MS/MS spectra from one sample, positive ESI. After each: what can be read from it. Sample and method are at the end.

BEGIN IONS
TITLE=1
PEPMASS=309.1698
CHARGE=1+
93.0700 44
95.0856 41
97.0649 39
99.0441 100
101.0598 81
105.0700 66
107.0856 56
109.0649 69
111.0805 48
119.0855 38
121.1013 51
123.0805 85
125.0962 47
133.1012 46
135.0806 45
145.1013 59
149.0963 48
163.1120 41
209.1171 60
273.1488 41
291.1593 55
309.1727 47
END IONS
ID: The ion is C17H25O5+. Observed at 394 s.
Peak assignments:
  309.1727 C17H25O5+ (precursor)
  291.1593 C17H23O4+ (loss of H2O)
  273.1488 C17H21O3+ (loss of 2 H2O)
  209.1171 C12H17O3+
  163.1120 C11H15O+
  145.1013 C11H13+
  135.0806 C9H11O+
  125.0962 C8H13O+
  119.0855 C9H11+
  111.0805 C7H11O+
  109.0649 C7H9O+
  107.0856 C8H11+
  105.0700 C8H9+
  101.0598 C5H9O2+
  99.0441 C5H7O2+
  97.0649 C6H9O+
  95.0856 C7H11+
  93.0700 C7H9+

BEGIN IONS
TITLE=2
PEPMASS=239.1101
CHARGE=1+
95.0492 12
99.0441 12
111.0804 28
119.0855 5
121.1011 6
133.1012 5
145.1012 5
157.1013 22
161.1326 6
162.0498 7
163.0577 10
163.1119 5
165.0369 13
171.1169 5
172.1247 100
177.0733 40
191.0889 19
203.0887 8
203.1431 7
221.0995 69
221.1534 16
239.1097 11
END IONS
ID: The ion is C13H19O2S+. Observed at 390 s.
Peak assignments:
  239.1097 C13H19O2S+ (precursor)
  221.0995 C13H17OS+ (loss of H2O)
  203.0887 C13H15S+ (loss of 2 H2O)
  191.0889 C12H15S+ (loss of CH4O2)
  177.0733 C11H13S+ (loss of C2H6O2)
  172.1247 C13H16+•
  171.1169 C13H15+ (loss of H4O2S)
  165.0369 C9H9OS+ (loss of C4H10O)
  163.1119 C11H15O+ (loss of C2H4OS)
  163.0577 C10H11S+ (loss of C3H8O2)
  161.1326 C12H17+ (loss of CH2O2S)
  157.1013 C12H13+ (loss of CH6O2S)
  145.1012 C11H13+ (loss of C2H6O2S)
  119.0855 C9H11+
  111.0804 C7H11O+
  99.0441 C5H7O2+
  95.0492 C6H7O+

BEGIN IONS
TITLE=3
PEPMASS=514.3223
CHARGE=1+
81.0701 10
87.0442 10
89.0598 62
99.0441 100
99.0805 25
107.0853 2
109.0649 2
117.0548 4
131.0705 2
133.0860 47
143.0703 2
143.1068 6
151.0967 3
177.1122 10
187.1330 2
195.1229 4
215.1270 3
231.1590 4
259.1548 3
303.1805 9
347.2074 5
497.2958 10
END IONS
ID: C23H48NO11+; most likely C23H44O11 as [M+NH4]+. No structure assigned. Observed at 395 s.
Peak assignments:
  497.2958 C23H45O11+ (loss of NH3)
  231.1590 C12H23O4+
  195.1229 C8H19O5+
  177.1122 C8H17O4+
  143.1068 C8H15O2+
  117.0548 C5H9O3+
  99.0805 C6H11O+
  99.0441 C5H7O2+
  89.0598 C4H9O2+
  87.0442 C4H7O2+
  81.0701 C6H9+

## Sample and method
Source given for the study: environmental samples
Instrument: Q Exactive
Preparation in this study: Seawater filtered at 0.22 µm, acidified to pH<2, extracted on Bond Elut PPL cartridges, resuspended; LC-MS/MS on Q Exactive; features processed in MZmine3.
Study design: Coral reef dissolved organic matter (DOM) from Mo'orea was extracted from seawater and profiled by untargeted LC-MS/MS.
Material: seawater DOM (PPL extract)
Method: Q Exactive LC-MS/MS, PPL extract
Setting: coral reef, Mo'orea
Title: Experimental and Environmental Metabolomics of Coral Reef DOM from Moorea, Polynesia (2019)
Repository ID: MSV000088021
